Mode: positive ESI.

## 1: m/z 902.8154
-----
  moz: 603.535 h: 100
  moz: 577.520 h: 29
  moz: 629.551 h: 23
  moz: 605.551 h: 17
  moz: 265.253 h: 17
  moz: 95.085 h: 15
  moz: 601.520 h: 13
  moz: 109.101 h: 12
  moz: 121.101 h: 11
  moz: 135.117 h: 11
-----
[M+NH4]+ of TG 54:3, C57H104O6 (rule-based lipid annotation). RT = 28.4 min.
Fragment ions: m/z 95.085 C7H11+; m/z 109.101 C8H13+; m/z 121.101 C9H13+; m/z 135.117 C10H15+; m/z 265.253 C18H33O+; m/z 577.520 C37H69O4+; m/z 601.520 C39H69O4+; m/z 603.535 C39H71O4+; m/z 605.551 C39H73O4+; m/z 629.551 C41H73O4+

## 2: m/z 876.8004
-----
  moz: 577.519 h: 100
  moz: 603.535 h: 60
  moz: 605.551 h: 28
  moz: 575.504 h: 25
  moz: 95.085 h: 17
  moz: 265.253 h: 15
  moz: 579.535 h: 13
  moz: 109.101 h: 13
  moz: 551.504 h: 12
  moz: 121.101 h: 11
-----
Level 3: TG 52:2 | C55H102O6 | [M+NH4]+. Only the total of carbons and double bonds is known. RT = 28.4 min.
Fragment ions: m/z 95.085 C7H11+; m/z 109.101 C8H13+; m/z 121.101 C9H13+; m/z 265.253 C18H33O+; m/z 551.504 C35H67O4+; m/z 575.504 C37H67O4+; m/z 577.519 C37H69O4+; m/z 579.535 C37H71O4+; m/z 603.535 C39H71O4+; m/z 605.551 C39H73O4+

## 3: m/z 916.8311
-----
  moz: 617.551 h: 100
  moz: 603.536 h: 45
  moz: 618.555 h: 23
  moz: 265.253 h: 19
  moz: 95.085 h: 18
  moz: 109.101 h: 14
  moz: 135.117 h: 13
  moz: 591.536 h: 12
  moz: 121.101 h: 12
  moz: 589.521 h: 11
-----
[M+NH4]+ of TG 55:3, C58H106O6 (rule-based lipid annotation). Only the total of carbons and double bonds is known. RT = 28.5 min.
Fragment ions: m/z 95.085 C7H11+; m/z 109.101 C8H13+; m/z 121.101 C9H13+; m/z 135.117 C10H15+; m/z 265.253 C18H33O+; m/z 589.521 C38H69O4+; m/z 591.536 C38H71O4+; m/z 603.536 C39H71O4+; m/z 617.551 C40H73O4+

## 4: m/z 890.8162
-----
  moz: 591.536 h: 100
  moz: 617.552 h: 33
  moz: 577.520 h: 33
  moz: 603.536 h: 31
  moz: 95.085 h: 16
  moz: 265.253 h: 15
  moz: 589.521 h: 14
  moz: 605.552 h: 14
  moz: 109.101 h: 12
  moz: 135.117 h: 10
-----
[M+NH4]+ of TG 53:2, C56H104O6 (rule-based lipid annotation). RT = 28.5 min.
Fragment ions: m/z 95.085 C7H11+; m/z 109.101 C8H13+; m/z 135.117 C10H15+; m/z 265.253 C18H33O+; m/z 577.520 C37H69O4+; m/z 589.521 C38H69O4+; m/z 591.536 C38H71O4+; m/z 603.536 C39H71O4+; m/z 605.552 C39H73O4+; m/z 617.552 C40H73O4+

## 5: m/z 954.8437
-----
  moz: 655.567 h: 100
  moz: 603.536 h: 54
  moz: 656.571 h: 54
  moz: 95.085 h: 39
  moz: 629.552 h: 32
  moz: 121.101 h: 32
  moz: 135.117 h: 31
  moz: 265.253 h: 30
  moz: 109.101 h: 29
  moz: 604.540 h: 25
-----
triacylglycerol; TG 58:5; C61H108O6; [M+NH4]+. Sum composition; the individual chains are not resolved. RT = 28.3 min.
Fragment ions: m/z 95.085 C7H11+; m/z 109.101 C8H13+; m/z 121.101 C9H13+; m/z 135.117 C10H15+; m/z 265.253 C18H33O+; m/z 603.536 C39H71O4+; m/z 629.552 C41H73O4+; m/z 655.567 C43H75O4+

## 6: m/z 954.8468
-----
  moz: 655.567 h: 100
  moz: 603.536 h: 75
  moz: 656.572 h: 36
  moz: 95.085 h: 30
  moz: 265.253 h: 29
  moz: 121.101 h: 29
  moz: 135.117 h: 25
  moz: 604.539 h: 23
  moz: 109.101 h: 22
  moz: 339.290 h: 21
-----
triacylglycerol; TG 58:5; C61H108O6; [M+NH4]+. Sum composition; the individual chains are not resolved. RT = 28.5 min.
Fragment ions: m/z 95.085 C7H11+; m/z 109.101 C8H13+; m/z 121.101 C9H13+; m/z 135.117 C10H15+; m/z 265.253 C18H33O+; m/z 339.290 C21H39O3+; m/z 603.536 C39H71O4+; m/z 655.567 C43H75O4+

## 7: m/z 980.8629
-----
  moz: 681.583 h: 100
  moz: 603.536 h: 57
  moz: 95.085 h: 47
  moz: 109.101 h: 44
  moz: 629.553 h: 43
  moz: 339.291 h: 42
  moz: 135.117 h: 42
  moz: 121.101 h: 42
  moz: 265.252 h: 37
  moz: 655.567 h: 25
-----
Level 3: TG 60:6 | C63H110O6 | [M+NH4]+. Sum composition; the individual chains are not resolved. RT = 28.5 min.
Fragment ions: m/z 95.085 C7H11+; m/z 109.101 C8H13+; m/z 121.101 C9H13+; m/z 135.117 C10H15+; m/z 265.252 C18H33O+; m/z 339.291 C21H39O3+; m/z 603.536 C39H71O4+; m/z 629.553 C41H73O4+; m/z 655.567 C43H75O4+; m/z 681.583 C45H77O4+

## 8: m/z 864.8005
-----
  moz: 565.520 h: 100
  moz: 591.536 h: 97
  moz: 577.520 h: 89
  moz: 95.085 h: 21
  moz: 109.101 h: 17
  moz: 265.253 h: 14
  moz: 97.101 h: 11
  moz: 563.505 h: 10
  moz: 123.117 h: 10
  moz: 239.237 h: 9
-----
Level 3: TG 51:1 | C54H102O6 | [M+NH4]+. Sum composition; the individual chains are not resolved. RT = 28.4 min.
Fragment ions: m/z 95.085 C7H11+; m/z 97.101 C7H13+; m/z 109.101 C8H13+; m/z 123.117 C9H15+; m/z 239.237 C16H31O+; m/z 265.253 C18H33O+; m/z 563.505 C36H67O4+; m/z 565.520 C36H69O4+; m/z 577.520 C37H69O4+; m/z 591.536 C38H71O4+

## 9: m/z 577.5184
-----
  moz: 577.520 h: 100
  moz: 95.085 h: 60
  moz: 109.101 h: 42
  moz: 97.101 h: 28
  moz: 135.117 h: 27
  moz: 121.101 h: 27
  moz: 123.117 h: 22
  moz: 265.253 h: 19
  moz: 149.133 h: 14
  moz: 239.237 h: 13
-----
Composition C37H69O4+; not identified further. Confidence 1.00. RT = 28.4 min.
Fragment ions: m/z 95.085 C7H11+; m/z 97.101 C7H13+; m/z 109.101 C8H13+; m/z 121.101 C9H13+; m/z 123.117 C9H15+; m/z 135.117 C10H15+; m/z 149.133 C11H17+; m/z 239.237 C16H31O+; m/z 265.253 C18H33O+; m/z 577.520 C37H69O4+ (precursor)

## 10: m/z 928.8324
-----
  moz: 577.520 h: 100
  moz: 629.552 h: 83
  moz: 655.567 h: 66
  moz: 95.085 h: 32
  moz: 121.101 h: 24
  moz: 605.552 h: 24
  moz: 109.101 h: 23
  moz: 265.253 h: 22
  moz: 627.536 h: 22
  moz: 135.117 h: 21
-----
Level 3: TG 56:4 | C59H106O6 | [M+NH4]+. Sum composition; the individual chains are not resolved. RT = 28.5 min.
Fragment ions: m/z 95.085 C7H11+; m/z 109.101 C8H13+; m/z 121.101 C9H13+; m/z 135.117 C10H15+; m/z 265.253 C18H33O+; m/z 577.520 C37H69O4+; m/z 605.552 C39H73O4+; m/z 627.536 C41H71O4+; m/z 629.552 C41H73O4+; m/z 655.567 C43H75O4+

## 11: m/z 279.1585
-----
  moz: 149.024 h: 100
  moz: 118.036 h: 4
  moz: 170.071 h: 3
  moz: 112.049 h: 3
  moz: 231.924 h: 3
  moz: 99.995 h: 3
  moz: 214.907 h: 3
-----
C16H23O4+; most likely C16H22O4 as [M+H]+. No structure assigned. Confidence 0.95. RT = 28.4 min.
Fragment ions: m/z 149.024 C8H5O3+
Structure candidates for C16H22O4 [M+H]+, most likely first: Diisobutyl phthalate, CC(C)COC(=O)c1ccccc1C(=O)OCC(C)C: 29%; Dibutyl phthalate, CCCCOC(=O)c1ccccc1C(=O)OCCCC: 7%; Octyl hydrogen phthalate, CCCCCCCCOC(=O)c1ccccc1C(=O)O: 6%; not listed: 58%

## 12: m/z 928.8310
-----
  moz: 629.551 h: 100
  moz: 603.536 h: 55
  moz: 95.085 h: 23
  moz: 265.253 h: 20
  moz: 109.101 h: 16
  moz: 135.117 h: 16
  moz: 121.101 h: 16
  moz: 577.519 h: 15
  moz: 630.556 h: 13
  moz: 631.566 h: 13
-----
Level 3: TG 56:4 | C59H106O6 | [M+NH4]+. Only the total of carbons and double bonds is known. RT = 28.4 min.
Fragment ions: m/z 95.085 C7H11+; m/z 109.101 C8H13+; m/z 121.101 C9H13+; m/z 135.117 C10H15+; m/z 265.253 C18H33O+; m/z 577.519 C37H69O4+; m/z 603.536 C39H71O4+; m/z 629.551 C41H73O4+; m/z 631.566 C41H75O4+

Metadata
Organism: Homo sapiens
MS platform: LTQ Orbitrap Velos
Preparation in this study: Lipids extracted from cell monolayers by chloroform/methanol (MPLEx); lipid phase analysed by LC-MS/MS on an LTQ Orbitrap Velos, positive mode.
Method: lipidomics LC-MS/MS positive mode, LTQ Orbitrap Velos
Time: 8 h
Extract: chloroform/methanol lipid phase (MPLEx)
Treatment: mock infection (no virus)
Material: hepatocarcinoma cell line cells
Project: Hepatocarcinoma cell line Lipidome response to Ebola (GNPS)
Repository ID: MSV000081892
